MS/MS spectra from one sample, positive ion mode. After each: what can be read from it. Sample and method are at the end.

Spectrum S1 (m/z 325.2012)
87.044:147[C4H7O2+] 115.039:999[C5H7O3+] 119.086:62[C9H11+] 137.096:57[C9H13O+] 173.096:73[C12H13O+] 191.107:175[C12H15O2+] 219.102:260 229.159:85[C16H21O+ loss of C2H8O4] 233.117:80 247.170:90[C16H23O2+ loss of C2H6O3] 251.128:204[C14H19O4+ loss of C4H10O] 275.164:244[C17H23O3+ loss of CH6O2] 307.191:352[C18H27O4+ loss of H2O] 325.201:136[C18H29O5+ (precursor)]
-> Composition C18H29O5+; not identified further. Retention time: 8.8 min.

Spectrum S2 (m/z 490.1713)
149.024:339[C8H5O3+] 175.039:44[C10H7O3+] 193.050:166[C10H9O4+] 341.066:166[C18H13O7+] 359.076:80[C18H15O8+] 385.092:273[C20H17O8+] 429.119:326[C22H21O9+ loss of C2H7NO] 473.145:999[C24H25O10+ loss of NH3]
-> Ion C24H28NO10+, likely [M+NH4]+ of C24H24O10; structure open. Class: Carboxylic acids and derivatives. Retention time: 8.8 min.
Chance of each structure for C24H24O10 [M+NH4]+: O=C1OCCOCCOC(=O)c2ccc(cc2)C(=O)OCCOCCOC(=O)c2ccc1cc2, p=22%; O=C1OCCOCCOC(=O)c2cccc(c2)C(=O)OCCOCCOC(=O)c2cccc1c2, p=13%; O=C1OCCOCCOC(=O)c2ccccc2C(=O)OCCOCCOC(=O)c2ccccc21, p=5%; other, p=60%

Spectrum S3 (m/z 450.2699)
83.049:90[C5H7O+] 97.065:48[C6H9O+] 101.060:196[C5H9O2+] 111.044:672[C6H7O2+] 115.076:189[C6H11O2+] 129.055:469[C6H9O3+] 143.070:614[C7H11O3+] 147.065:176[C6H11O4+] 161.081:691[C7H13O4+] 183.102:191[C10H15O3+] 201.112:396[C10H17O4+] 215.128:999[C11H19O4+] 233.138:40[C11H21O5+] 361.186:102[C17H29O8+ loss of C4H11NO]
-> Ion C21H40NO9+, likely [M+NH4]+ of C21H36O9; structure open. Retention time: 8.8 min.

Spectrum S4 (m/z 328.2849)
95.086:148[C7H11+] 97.101:62[C7H13+] 123.081:31 140.107:272[C8H14NO+] 172.133:999[C9H18NO2+]
-> Composition C19H38NO3+; not identified further. Retention time: 8.9 min.

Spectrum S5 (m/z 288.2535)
88.076:999[C4H10NO+] 106.086:245[C4H12NO2+] 227.201:588[C14H27O2+ loss of C2H7NO]
-> Putatively Lauryl diethanolamide (C16H33NO3, [M+H]+): C(=O)(CCCCCCCCCCC)N(CCO)CCO Branching and double-bond position are not determined by this spectrum. Belongs to Fatty Acyls. Retention time: 8.9 min.

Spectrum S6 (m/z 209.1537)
93.070:103[C7H9+] 107.086:180[C8H11+] 121.101:139[C9H13+ loss of C4H8O2] 125.096:70[C8H13O+ loss of C5H8O] 133.101:86[C10H13+ loss of C3H8O2] 135.081:111[C9H11O+ loss of C4H10O] 135.117:98[C10H15+ loss of C3H6O2] 149.096:124[C10H13O+ loss of C3H8O] 149.133:120[C11H17+ loss of C2H4O2] 151.112:70[C10H15O+ loss of C3H6O] 153.091:185[C9H13O2+ loss of C4H8] 173.133:74[C13H17+ loss of 2 H2O] 191.143:109[C13H19O+ loss of H2O] 209.154:999[C13H21O2+ (precursor)]
-> Composition C13H21O2+; not identified further. Retention time: 8.9 min.

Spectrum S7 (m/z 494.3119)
81.070:77[C6H9+] 84.045:182[C4H6NO+] 89.060:64 101.060:110[C5H9O2+] 115.075:132[C6H11O2+] 116.071:274[C5H10NO2+] 119.085:78[C9H11+] 124.076:70[C7H10NO+] 133.101:68[C10H13+] 143.070:61[C7H11O3+] 156.102:76[C8H14NO2+] 248.165:142[C15H22NO2+] 476.301:844[C27H42NO6+ loss of H2O] 494.312:999[C27H44NO7+ (precursor)]
-> Composition C27H44NO7+; not identified further. Retention time: 9.0 min.

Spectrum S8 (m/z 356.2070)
138.055:775 170.081:999[C8H12NO3+] 198.076:264[C9H12NO4+] 222.113:468[C12H16NO3+] 226.144:705[C12H20NO3+] 229.123:343[C15H17O2+] 239.128:621[C13H19O4+] 254.139:646[C13H20NO4+] 261.149:388[C16H21O3+ loss of C2H9NO3] 279.159:271[C16H23O4+ loss of C2H7NO2] 289.144:416[C17H21O4+ loss of CH9NO2] 307.154:446[C17H23O5+ loss of CH7NO] 321.170:349[C18H25O5+ loss of H2O + NH3] 339.181:259[C18H27O6+ loss of NH3]
-> Composition C18H30NO6+; not identified further. Retention time: 9.0 min.

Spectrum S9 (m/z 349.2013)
107.086:359[C8H11+] 193.086:413[C11H13O3+] 203.107:436[C13H15O2+] 211.148:475[C16H19+] 219.102:443[C13H15O3+] 221.117:361[C13H17O3+] 229.123:442[C15H17O2+] 257.154:954[C17H21O2+ loss of C3H8O3] 271.170:401[C18H23O2+ loss of C2H6O3] 275.165:415[C17H23O3+ loss of C3H6O2] 285.185:544[C19H25O2+ loss of CH2O2 + H2O] 313.180:525[C20H25O3+ loss of 2 H2O] 331.191:738[C20H27O4+ loss of H2O] 349.202:999[C20H29O5+ (precursor)]
-> Composition C20H29O5+; not identified further. Retention time: 9.0 min.

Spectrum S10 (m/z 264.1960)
105.070:44[C8H9+] 115.076:43[C6H11O2+] 145.101:62[C11H13+] 187.112:37 205.123:999[C13H17O2+ loss of C3H9N] 223.133:310 264.197:76[C16H26NO2+ (precursor)]
-> Composition C16H26NO2+; not identified further. Retention time: 9.0 min.

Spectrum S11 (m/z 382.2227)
155.071:356[C8H11O3+] 191.094:264[C11H13NO2+•] 193.050:572[C10H9O4+] 237.076:504[C12H13O5+] 245.154:234[C16H21O2+] 287.165:340[C18H23O3+ loss of C2H9NO3] 301.180:243[C19H25O3+ loss of CH7NO3] 305.175:266[C18H25O4+ loss of C2H7NO2] 315.159:300[C19H23O4+ loss of CH9NO2] 319.191:295[C19H27O4+ loss of CH5NO2] 333.170:397[C19H25O5+ loss of CH7NO] 347.186:999[C20H27O5+ loss of H2O + NH3] 365.123:826 365.196:742[C20H29O6+ loss of NH3]
-> Composition C20H32NO6+; not identified further. Retention time: 9.1 min.

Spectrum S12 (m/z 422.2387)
83.049:999[C5H7O+] 87.044:89[C4H7O2+] 101.060:577[C5H9O2+] 115.075:143[C6H11O2+] 119.070:109[C5H11O3+] 169.086:160[C9H13O3+] 183.102:63[C10H15O3+] 187.097:79[C9H15O4+] 201.112:109[C10H17O4+] 219.122:61[C10H19O5+] 373.165:31 387.222:36
-> Ion C19H36NO9+, likely [M+NH4]+ of C19H32O9; structure open. Retention time: 9.1 min.

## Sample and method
Source given for the study: environmental samples
Instrument: Q Exactive
Study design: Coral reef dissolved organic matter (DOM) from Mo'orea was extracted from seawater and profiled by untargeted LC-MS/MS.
Setting: coral reef, Mo'orea
Material: seawater DOM (PPL extract)
Method: Q Exactive LC-MS/MS, PPL extract
Project: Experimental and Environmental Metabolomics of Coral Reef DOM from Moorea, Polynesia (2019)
